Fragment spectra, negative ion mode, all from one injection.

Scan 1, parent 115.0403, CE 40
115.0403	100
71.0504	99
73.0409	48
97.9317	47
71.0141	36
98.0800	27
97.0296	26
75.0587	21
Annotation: Likely formula C5H8O3 ([M-H]-, ion C5H7O3-). Confidence 0.92. Observed at 193 s.
Peak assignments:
- 71.0141 C3H3O2- (loss of C2H4O)
- 71.0504 C4H7O- (loss of CO2)
- 97.0296 C5H5O2- (loss of H2O)
- 115.0403 C5H7O3- (precursor)
Ranked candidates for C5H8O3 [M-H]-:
- Levulinic acid, CC(=O)CCC(=O)O: 0.30
- 2-Oxopentanoic acid, CCCC(=O)C(=O)O: 0.03
- none of these: 0.67

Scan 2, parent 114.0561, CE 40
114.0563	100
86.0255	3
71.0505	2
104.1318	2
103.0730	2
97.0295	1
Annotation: Likely formula C5H9NO2 ([M-H]-, ion C5H8NO2-). Confidence 0.92. Observed at 198 s.
Peak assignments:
- 71.0505 C4H7O- (loss of HNCO)
- 86.0255 C3H4NO2- (loss of C2H4)
- 97.0295 C5H5O2- (loss of NH3)
- 114.0563 C5H8NO2- (precursor)
Ranked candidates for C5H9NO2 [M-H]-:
- Allylglycine, C=CCC(N)C(=O)O: 0.22
- none of these: 0.78

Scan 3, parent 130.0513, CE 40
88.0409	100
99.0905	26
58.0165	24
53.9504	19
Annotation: The ion is C5H8NO3-. Confidence 1.00. Observed at 200 s.
Peak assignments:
- 88.0409 C3H6NO2- (loss of C2H2O)

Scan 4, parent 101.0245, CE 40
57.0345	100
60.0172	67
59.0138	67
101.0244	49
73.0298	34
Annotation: The ion is C4H5O3-. Confidence 1.00. Observed at 203 s.
Peak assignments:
- 57.0345 C3H5O- (loss of CO2)
- 59.0138 C2H3O2- (loss of C2H2O)
- 73.0298 C3H5O2- (loss of CO)
- 101.0244 C4H5O3- (precursor)

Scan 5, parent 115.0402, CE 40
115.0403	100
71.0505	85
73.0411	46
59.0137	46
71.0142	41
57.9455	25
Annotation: Likely formula C5H8O3 ([M-H]-, ion C5H7O3-). Confidence 0.90. Observed at 205 s.
Peak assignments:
- 59.0137 C2H3O2- (loss of C3H4O)
- 71.0142 C3H3O2- (loss of C2H4O)
- 71.0505 C4H7O- (loss of CO2)
- 115.0403 C5H7O3- (precursor)
Ranked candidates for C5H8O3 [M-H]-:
- 5-oxopentanoate, O=CCCCC(=O)O: 0.11
- Levulinic acid, CC(=O)CCC(=O)O: 0.10
- 5-hydroxypent-4-enoic acid, O=C(O)CCC=CO (in silico): 0.07
- none of these: 0.72

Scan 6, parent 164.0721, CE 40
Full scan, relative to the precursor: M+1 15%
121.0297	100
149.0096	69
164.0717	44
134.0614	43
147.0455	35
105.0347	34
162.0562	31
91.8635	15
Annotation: Likely formula C9H11NO2 ([M-H]-, ion C9H10NO2-). Confidence 0.98. Observed at 215 s.
Peak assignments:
- 105.0347 C7H5O- (loss of C2H5NO)
- 121.0297 C7H5O2- (loss of C2H5N)
- 134.0614 C8H8NO- (loss of CH2O)
- 147.0455 C9H7O2- (loss of NH3)
- 164.0717 C9H10NO2- (precursor)
Ranked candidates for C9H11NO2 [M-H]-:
- N-(2-Hydroxyethyl)benzamide, O=C(NCCO)c1ccccc1: 0.36
- Phenylalanine, NC(Cc1ccccc1)C(=O)O: 0.05
- none of these: 0.59

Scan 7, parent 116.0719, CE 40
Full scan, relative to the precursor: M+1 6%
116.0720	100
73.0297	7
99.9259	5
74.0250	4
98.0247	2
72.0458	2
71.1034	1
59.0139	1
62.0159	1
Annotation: The ion is C5H10NO2-. Class: Carboxylic acids and derivatives. Confidence 1.00. Observed at 219 s.
Peak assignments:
- 59.0139 C2H3O2- (loss of C3H7N)
- 72.0458 C3H6NO- (loss of C2H4O)
- 73.0297 C3H5O2- (loss of C2H5N)
- 74.0250 C2H4NO2- (loss of C3H6)
- 116.0720 C5H10NO2- (precursor)

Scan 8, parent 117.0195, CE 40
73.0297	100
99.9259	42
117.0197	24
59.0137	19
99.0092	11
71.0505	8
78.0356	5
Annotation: The ion is C4H5O4-. Confidence 1.00. Observed at 223 s.
Peak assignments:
- 59.0137 C2H3O2- (loss of C2H2O2)
- 73.0297 C3H5O2- (loss of CO2)
- 99.0092 C4H3O3- (loss of H2O)
- 117.0197 C4H5O4- (precursor)

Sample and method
Organism: Mus musculus
Acquired on: Thermo Q Exactive Plus Orbitrap
Study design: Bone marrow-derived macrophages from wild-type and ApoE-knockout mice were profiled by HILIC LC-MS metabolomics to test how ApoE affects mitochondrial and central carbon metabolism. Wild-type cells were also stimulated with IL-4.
Treatment: untreated
Genotype: wild type
Material: bone marrow-derived macrophages
This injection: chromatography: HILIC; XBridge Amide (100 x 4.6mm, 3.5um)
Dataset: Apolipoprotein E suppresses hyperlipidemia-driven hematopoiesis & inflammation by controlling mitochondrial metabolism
